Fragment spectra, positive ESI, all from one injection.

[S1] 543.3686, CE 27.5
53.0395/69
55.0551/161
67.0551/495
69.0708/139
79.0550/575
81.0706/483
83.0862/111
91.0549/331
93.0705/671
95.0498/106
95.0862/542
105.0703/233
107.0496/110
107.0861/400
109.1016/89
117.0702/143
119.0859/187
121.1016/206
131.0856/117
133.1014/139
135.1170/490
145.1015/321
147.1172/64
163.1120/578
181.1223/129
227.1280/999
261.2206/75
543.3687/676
The ion is C33H51O6+. Estimated probability 0.94.
Fragment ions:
53.0395 = C4H5+
55.0551 = C4H7+
67.0551 = C5H7+
69.0708 = C5H9+
79.0550 = C6H7+
81.0706 = C6H9+
83.0862 = C6H11+
91.0549 = C7H7+
93.0705 = C7H9+
95.0498 = C6H7O+
95.0862 = C7H11+
105.0703 = C8H9+
107.0496 = C7H7O+
107.0861 = C8H11+
109.1016 = C8H13+
117.0702 = C9H9+
119.0859 = C9H11+
121.1016 = C9H13+
131.0856 = C10H11+
133.1014 = C10H13+
135.1170 = C10H15+
145.1015 = C11H13+
147.1172 = C11H15+
163.1120 = C11H15O+
181.1223 = C11H17O2+
227.1280 = C12H19O4+
543.3687 = precursor

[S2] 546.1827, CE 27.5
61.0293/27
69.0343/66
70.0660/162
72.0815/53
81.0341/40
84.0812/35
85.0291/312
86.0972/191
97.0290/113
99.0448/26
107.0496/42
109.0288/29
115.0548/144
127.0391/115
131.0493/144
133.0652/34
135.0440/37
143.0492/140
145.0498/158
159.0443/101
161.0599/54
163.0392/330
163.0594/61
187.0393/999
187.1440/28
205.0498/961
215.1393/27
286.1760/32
C23H32NO14+; most likely C23H28O14 as [M+NH4]+. No structure assigned. Estimated probability 0.99.
Fragment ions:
69.0343 = C4H5O+
81.0341 = C5H5O+
85.0291 = C4H5O2+
97.0290 = C5H5O2+
107.0496 = C7H7O+
115.0548 = C9H7+
127.0391 = C6H7O3+
131.0493 = C9H7O+
143.0492 = C10H7O+
145.0498 = C6H9O4+
159.0443 = C10H7O2+
161.0599 = C10H9O2+
163.0392 = C9H7O3+
187.0393 = C11H7O3+
205.0498 = C11H9O4+
Structure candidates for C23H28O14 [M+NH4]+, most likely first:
O=C(O)C=Cc1ccc2occc2c1OC1OC(COC2OC(CO)C(O)C(O)C2O)C(O)C(O)C1O (in silico): 7%
O=C(O)C=Cc1cc2ccoc2cc1OC1OC(COC2OC(CO)C(O)C(O)C2O)C(O)C(O)C1O (in silico): 3%
O=C(O)C=Cc1ccc2occc2c1OC1OC(CO)C(OC2OC(CO)C(O)C(O)C2O)C(O)C1O (in silico): 3%
not listed: 87%

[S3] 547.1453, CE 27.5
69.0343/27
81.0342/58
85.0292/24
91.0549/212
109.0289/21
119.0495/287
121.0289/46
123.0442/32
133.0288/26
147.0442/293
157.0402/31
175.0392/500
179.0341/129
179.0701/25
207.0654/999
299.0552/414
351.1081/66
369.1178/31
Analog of 5-O-caffeoyl-4-O-sinapoylquinic acid (COc1cc(C=CC(=O)OC2C(O)CC(O)(C(=O)O)CC2OC(=O)C=Cc2ccc(O)c(O)c2)cc(OC)c1O); mass difference -14.0157, -CH2. (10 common, 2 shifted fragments) Likely C26H26O13, observed as [M+H]+. The link is tentative.
Fragment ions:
91.0549 = C7H7+
119.0495 = C8H7O+
121.0289 = C7H5O2+
133.0288 = C8H5O2+
147.0442 = C9H7O2+
175.0392 = C10H7O3+
179.0701 = C10H11O3+
207.0654 = C11H11O4+

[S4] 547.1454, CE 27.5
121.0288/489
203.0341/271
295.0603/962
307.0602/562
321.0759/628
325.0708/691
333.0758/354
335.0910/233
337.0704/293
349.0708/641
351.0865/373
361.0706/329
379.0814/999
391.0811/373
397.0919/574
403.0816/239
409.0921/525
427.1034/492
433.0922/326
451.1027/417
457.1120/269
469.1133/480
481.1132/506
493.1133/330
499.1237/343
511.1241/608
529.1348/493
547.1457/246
The ion is C26H27O13+. Likely class: Flavonoids. Estimated probability 1.00.
Fragment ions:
121.0288 = C7H5O2+
203.0341 = C11H7O4+
295.0603 = C17H11O5+
307.0602 = C18H11O5+
321.0759 = C19H13O5+
325.0708 = C18H13O6+
333.0758 = C20H13O5+
335.0910 = C20H15O5+
337.0704 = C19H13O6+
349.0708 = C20H13O6+
351.0865 = C20H15O6+
379.0814 = C21H15O7+
397.0919 = C21H17O8+
403.0816 = C23H15O7+
409.0921 = C22H17O8+
427.1034 = C22H19O9+
433.0922 = C24H17O8+
451.1027 = C24H19O9+ loss of C2H8O4
469.1133 = C24H21O10+ loss of C2H6O3
481.1132 = C25H21O10+ loss of CH6O3
493.1133 = C26H21O10+ loss of 3 H2O
499.1237 = C25H23O11+ loss of CH4O2
511.1241 = C26H23O11+ loss of 2 H2O
529.1348 = C26H25O12+ loss of H2O
547.1457 = precursor

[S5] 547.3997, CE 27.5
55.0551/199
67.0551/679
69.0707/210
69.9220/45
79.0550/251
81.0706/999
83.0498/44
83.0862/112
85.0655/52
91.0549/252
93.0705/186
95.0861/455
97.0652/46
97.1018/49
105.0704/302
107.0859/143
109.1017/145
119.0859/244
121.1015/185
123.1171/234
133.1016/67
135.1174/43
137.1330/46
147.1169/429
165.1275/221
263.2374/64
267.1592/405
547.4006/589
The ion is C33H55O6+. Estimated probability 0.97.
Fragment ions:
55.0551 = C4H7+
67.0551 = C5H7+
69.0707 = C5H9+
79.0550 = C6H7+
81.0706 = C6H9+
83.0498 = C5H7O+
83.0862 = C6H11+
85.0655 = C5H9O+
91.0549 = C7H7+
93.0705 = C7H9+
95.0861 = C7H11+
97.0652 = C6H9O+
97.1018 = C7H13+
105.0704 = C8H9+
107.0859 = C8H11+
109.1017 = C8H13+
119.0859 = C9H11+
121.1015 = C9H13+
123.1171 = C9H15+
133.1016 = C10H13+
135.1174 = C10H15+
137.1330 = C10H17+
147.1169 = C11H15+
165.1275 = C11H17O+
263.2374 = C18H31O+
267.1592 = C15H23O4+
547.4006 = precursor

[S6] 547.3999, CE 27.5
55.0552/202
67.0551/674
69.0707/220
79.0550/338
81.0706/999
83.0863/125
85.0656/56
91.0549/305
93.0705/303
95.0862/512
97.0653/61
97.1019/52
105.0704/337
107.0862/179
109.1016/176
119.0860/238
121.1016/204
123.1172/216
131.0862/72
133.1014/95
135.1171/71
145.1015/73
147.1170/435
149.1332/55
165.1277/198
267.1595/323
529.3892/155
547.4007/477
The ion is C33H55O6+. Estimated probability 0.97.
Fragment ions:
55.0552 = C4H7+
67.0551 = C5H7+
69.0707 = C5H9+
79.0550 = C6H7+
81.0706 = C6H9+
83.0863 = C6H11+
85.0656 = C5H9O+
91.0549 = C7H7+
93.0705 = C7H9+
95.0862 = C7H11+
97.0653 = C6H9O+
97.1019 = C7H13+
105.0704 = C8H9+
107.0862 = C8H11+
109.1016 = C8H13+
119.0860 = C9H11+
121.1016 = C9H13+
123.1172 = C9H15+
131.0862 = C10H11+
133.1014 = C10H13+
135.1171 = C10H15+
145.1015 = C11H13+
147.1170 = C11H15+
149.1332 = C11H17+
165.1277 = C11H17O+
267.1595 = C15H23O4+
529.3892 = C33H53O5+ loss of H2O
547.4007 = precursor

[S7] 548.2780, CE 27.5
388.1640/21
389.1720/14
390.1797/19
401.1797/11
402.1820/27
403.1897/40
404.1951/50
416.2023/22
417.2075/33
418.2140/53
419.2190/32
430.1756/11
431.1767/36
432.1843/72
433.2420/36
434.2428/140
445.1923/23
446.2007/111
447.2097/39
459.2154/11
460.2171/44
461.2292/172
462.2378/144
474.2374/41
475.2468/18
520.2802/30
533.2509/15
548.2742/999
No confident match or formula.

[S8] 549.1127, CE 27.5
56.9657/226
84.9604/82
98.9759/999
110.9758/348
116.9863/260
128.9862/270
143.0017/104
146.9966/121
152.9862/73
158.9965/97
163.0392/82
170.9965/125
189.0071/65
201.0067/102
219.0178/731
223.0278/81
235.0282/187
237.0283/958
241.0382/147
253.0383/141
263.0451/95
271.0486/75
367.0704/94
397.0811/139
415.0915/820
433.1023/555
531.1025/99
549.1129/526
Unassigned.

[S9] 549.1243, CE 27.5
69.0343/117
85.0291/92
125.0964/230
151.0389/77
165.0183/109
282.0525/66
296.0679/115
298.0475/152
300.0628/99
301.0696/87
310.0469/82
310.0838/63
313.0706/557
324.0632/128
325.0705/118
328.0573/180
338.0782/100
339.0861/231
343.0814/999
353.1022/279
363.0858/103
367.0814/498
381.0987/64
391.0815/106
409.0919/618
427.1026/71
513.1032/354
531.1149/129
Level 3: related to the [M+H]+ ion of Isoscoparin, COc1cc(-c2cc(=O)c3c(O)c(C4OC(CO)C(O)C(O)C4O)c(O)cc3o2)ccc1O, with +C3H2O3 (+86.0004 Da). 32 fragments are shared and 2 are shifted. Likely C25H24O14, observed as [M+H]+. The scaffold is a hypothesis.
Fragment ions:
85.0291 = C4H5O2+
151.0389 = C8H7O3+
165.0183 = C8H5O4+
296.0679 = C17H12O5+•
298.0475 = C16H10O6+•
313.0706 = C17H13O6+
324.0632 = C18H12O6+•
325.0705 = C18H13O6+
328.0573 = C17H12O7+•
338.0782 = C19H14O6+•
339.0861 = C19H15O6+
343.0814 = C18H15O7+
353.1022 = C20H17O6+
367.0814 = C20H15O7+
381.0987 = C21H17O7+
391.0815 = C22H15O7+
409.0919 = C22H17O8+
427.1026 = C22H19O9+
513.1032 = C25H21O12+ loss of 2 H2O
531.1149 = C25H23O13+ loss of H2O

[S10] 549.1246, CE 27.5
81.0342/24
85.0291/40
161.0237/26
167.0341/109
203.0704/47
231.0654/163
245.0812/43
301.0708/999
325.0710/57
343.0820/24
C25H25O14+; most likely C25H24O14 as [M+H]+. No structure assigned. Likely class: Flavonoids. Estimated probability 0.94.
Fragment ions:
85.0291 = C4H5O2+
167.0341 = C8H7O4+
203.0704 = C12H11O3+
231.0654 = C13H11O4+
245.0812 = C14H13O4+
301.0708 = C16H13O6+
325.0710 = C18H13O6+
Structure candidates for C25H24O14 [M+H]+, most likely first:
COc1cc(O)c2c(=O)c(OC3OC(COC(=O)CC(=O)O)C(O)C(O)C3O)c(-c3ccc(O)cc3)oc2c1 (in silico): 12%
not listed: 88%

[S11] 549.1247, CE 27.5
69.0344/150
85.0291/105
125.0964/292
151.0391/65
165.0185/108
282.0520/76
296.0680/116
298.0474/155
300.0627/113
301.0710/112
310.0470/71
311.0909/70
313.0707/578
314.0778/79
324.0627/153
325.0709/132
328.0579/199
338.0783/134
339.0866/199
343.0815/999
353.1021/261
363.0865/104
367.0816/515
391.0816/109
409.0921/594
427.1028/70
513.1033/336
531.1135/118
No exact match. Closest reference: Isoscoparin, COc1cc(-c2cc(=O)c3c(O)c(C4OC(CO)C(O)C(O)C4O)c(O)cc3o2)ccc1O ([M+H]+ 463.1235), shifted by +86.0004 (+C3H2O3). (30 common, 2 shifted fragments) Likely C25H24O14, observed as [M+H]+. Treat the relationship as a lead only.
Fragment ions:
85.0291 = C4H5O2+
151.0391 = C8H7O3+
165.0185 = C8H5O4+
296.0680 = C17H12O5+•
298.0474 = C16H10O6+•
300.0627 = C16H12O6+•
301.0710 = C16H13O6+
313.0707 = C17H13O6+
324.0627 = C18H12O6+•
325.0709 = C18H13O6+
328.0579 = C17H12O7+•
338.0783 = C19H14O6+•
339.0866 = C19H15O6+
343.0815 = C18H15O7+
353.1021 = C20H17O6+
363.0865 = C21H15O6+
367.0816 = C20H15O7+
391.0816 = C22H15O7+
409.0921 = C22H17O8+
427.1028 = C22H19O9+
513.1033 = C25H21O12+ loss of 2 H2O
531.1135 = C25H23O13+ loss of H2O

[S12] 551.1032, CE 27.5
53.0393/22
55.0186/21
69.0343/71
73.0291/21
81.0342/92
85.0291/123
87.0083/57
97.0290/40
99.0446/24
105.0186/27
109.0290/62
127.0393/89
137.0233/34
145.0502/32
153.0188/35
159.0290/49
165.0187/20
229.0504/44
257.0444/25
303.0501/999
Putatively Quercetin 3-O-malonylglucoside (C24H22O15, [M+H]+): O=C(O)CC(=O)OCC1OC(Oc2c(-c3ccc(O)c(O)c3)oc3cc(O)cc(O)c3c2=O)C(O)C(O)C1O No standard was run, so an isomer is possible.
Fragment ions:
53.0393 = C4H5+
55.0186 = C3H3O+
69.0343 = C4H5O+
73.0291 = C3H5O2+
81.0342 = C5H5O+
85.0291 = C4H5O2+
87.0083 = C3H3O3+
97.0290 = C5H5O2+
99.0446 = C5H7O2+
105.0186 = C3H5O4+
109.0290 = C6H5O2+
127.0393 = C6H7O3+
137.0233 = C7H5O3+
145.0502 = C6H9O4+
153.0188 = C7H5O4+
159.0290 = C6H7O5+
165.0187 = C8H5O4+
229.0504 = C13H9O4+
257.0444 = C14H9O5+
303.0501 = C15H11O7+

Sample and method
Species named by the depositors: Ficus carica
Instrument: Q Exactive
Title: Reference metabolome of Ficus carica, several tissues, redundant spectra removed
